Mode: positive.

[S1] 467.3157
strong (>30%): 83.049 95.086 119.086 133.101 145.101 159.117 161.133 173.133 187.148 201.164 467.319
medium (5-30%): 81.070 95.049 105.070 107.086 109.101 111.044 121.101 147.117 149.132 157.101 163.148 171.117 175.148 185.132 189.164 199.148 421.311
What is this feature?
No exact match. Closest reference: enoxolone, CC1(C(=O)O)CCC2(C)CCC3(C)C(=CC(=O)C4C5(C)CCC(O)C(C)(C)C5CCC43C)C2C1 ([M+H-H2O]+ 453.3363), shifted by +13.9793 (+O -H2). Ion formula C30H43O4+. Suggests CH2 oxidized to a carbonyl. The link is tentative. Elutes at 5.1 min.
Fragment ions: 467.319 C30H43O4+ precursor; 421.311 C29H41O2+ (loss of CH2O2); 201.164 C15H21+; 199.148 C15H19+; 189.164 C14H21+; 187.148 C14H19+; 185.132 C14H17+; 175.148 C13H19+; 173.133 C13H17+; 171.117 C13H15+; 163.148 C12H19+; 161.133 C12H17+; 159.117 C12H15+; 157.101 C12H13+; 149.132 C11H17+; 145.101 C11H13+; 119.086 C9H11+; 109.101 C8H13+; 107.086 C8H11+; 105.070 C8H9+; 95.086 C7H11+; 95.049 C6H7O+; 83.049 C5H7O+; 81.070 C6H9+

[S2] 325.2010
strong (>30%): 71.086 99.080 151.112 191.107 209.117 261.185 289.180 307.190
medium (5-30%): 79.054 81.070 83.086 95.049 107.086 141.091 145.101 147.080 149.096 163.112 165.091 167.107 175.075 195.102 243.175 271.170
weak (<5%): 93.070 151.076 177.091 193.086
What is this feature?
Composition C18H29O5+; not identified further. Elutes at 5.1 min.
Fragment ions: 307.190 C18H27O4+ (loss of H2O); 289.180 C18H25O3+ (loss of 2 H2O); 271.170 C18H23O2+ (loss of 3 H2O); 261.185 C17H25O2+ (loss of CH2O2 + H2O); 243.175 C17H23O+ (loss of CH6O4); 209.117 C12H17O3+; 195.102 C11H15O3+; 193.086 C11H13O3+; 191.107 C12H15O2+; 177.091 C11H13O2+; 175.075 C11H11O2+; 167.107 C10H15O2+; 165.091 C10H13O2+; 163.112 C11H15O+; 151.112 C10H15O+; 151.076 C9H11O2+; 149.096 C10H13O+; 147.080 C10H11O+; 145.101 C11H13+; 141.091 C8H13O2+; 107.086 C8H11+; 99.080 C6H11O+; 95.049 C6H7O+; 93.070 C7H9+; 83.086 C6H11+; 81.070 C6H9+; 79.054 C6H7+; 71.086 C5H11+

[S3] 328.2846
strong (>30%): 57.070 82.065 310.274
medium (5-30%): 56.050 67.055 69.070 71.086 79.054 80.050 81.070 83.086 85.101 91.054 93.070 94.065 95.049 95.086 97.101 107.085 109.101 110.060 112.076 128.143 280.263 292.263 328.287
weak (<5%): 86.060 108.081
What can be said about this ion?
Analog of SPB 17:1;O2; mass difference +42.0106, +C2H2O. Formula C19H37NO3, [M+H]+. The link is tentative. Elutes at 5.2 min.
Fragment ions: 328.287 C19H38NO3+ precursor; 310.274 C19H36NO2+ (loss of H2O); 292.263 C19H34NO+ (loss of 2 H2O); 280.263 C18H34NO+ (loss of CH4O2); 112.076 C6H10NO+; 110.060 C6H8NO+; 109.101 C8H13+; 107.085 C8H11+; 97.101 C7H13+; 95.086 C7H11+; 95.049 C6H7O+; 93.070 C7H9+; 91.054 C7H7+; 86.060 C4H8NO+; 85.101 C6H13+; 83.086 C6H11+; 82.065 C5H8N+; 81.070 C6H9+; 79.054 C6H7+; 71.086 C5H11+; 69.070 C5H9+; 67.055 C5H7+; 57.070 C4H9+; 56.050 C3H6N+

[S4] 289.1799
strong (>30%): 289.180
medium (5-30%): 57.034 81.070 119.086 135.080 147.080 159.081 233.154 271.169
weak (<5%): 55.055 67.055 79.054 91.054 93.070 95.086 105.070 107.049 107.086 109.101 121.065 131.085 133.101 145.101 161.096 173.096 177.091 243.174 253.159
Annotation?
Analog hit: FA 18:4;O | [M+H-H2O]+ | delta +13.9793 | +O -H2. Ion formula C18H25O3+. The scaffold is a hypothesis. May be an in-source fragment of S2. Elutes at 5.2 min.
Fragment ions: 289.180 C18H25O3+ precursor; 271.169 C18H23O2+ (loss of H2O); 243.174 C17H23O+ (loss of CH2O2); 233.154 C15H21O2+ (loss of C3H4O); 177.091 C11H13O2+; 173.096 C12H13O+; 161.096 C11H13O+; 159.081 C11H11O+; 147.080 C10H11O+; 145.101 C11H13+; 135.080 C9H11O+; 131.085 C10H11+; 121.065 C8H9O+; 119.086 C9H11+; 109.101 C8H13+; 107.086 C8H11+; 107.049 C7H7O+; 105.070 C8H9+; 95.086 C7H11+; 93.070 C7H9+; 91.054 C7H7+; 81.070 C6H9+; 79.054 C6H7+; 67.055 C5H7+; 57.034 C3H5O+; 55.055 C4H7+

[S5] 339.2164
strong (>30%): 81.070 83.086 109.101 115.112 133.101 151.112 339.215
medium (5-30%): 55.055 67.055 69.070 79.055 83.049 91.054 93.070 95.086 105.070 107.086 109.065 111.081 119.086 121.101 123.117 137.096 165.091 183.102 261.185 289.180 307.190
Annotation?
Composition C19H31O5+; not identified further. This ion alone may not settle the call. Elutes at 5.2 min.
Fragment ions: 339.215 C19H31O5+ precursor; 307.190 C18H27O4+ (loss of CH4O); 289.180 C18H25O3+ (loss of CH6O2); 261.185 C17H25O2+ (loss of C2H6O3); 183.102 C10H15O3+; 165.091 C10H13O2+; 151.112 C10H15O+; 137.096 C9H13O+; 123.117 C9H15+; 119.086 C9H11+; 115.112 C7H15O+; 111.081 C7H11O+; 109.101 C8H13+; 109.065 C7H9O+; 107.086 C8H11+; 105.070 C8H9+; 95.086 C7H11+; 93.070 C7H9+; 91.054 C7H7+; 83.086 C6H11+; 83.049 C5H7O+; 81.070 C6H9+; 79.055 C6H7+; 69.070 C5H9+; 67.055 C5H7+; 55.055 C4H7+

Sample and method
Source given for the study: environmental samples
Instrument: Q Exactive
Preparation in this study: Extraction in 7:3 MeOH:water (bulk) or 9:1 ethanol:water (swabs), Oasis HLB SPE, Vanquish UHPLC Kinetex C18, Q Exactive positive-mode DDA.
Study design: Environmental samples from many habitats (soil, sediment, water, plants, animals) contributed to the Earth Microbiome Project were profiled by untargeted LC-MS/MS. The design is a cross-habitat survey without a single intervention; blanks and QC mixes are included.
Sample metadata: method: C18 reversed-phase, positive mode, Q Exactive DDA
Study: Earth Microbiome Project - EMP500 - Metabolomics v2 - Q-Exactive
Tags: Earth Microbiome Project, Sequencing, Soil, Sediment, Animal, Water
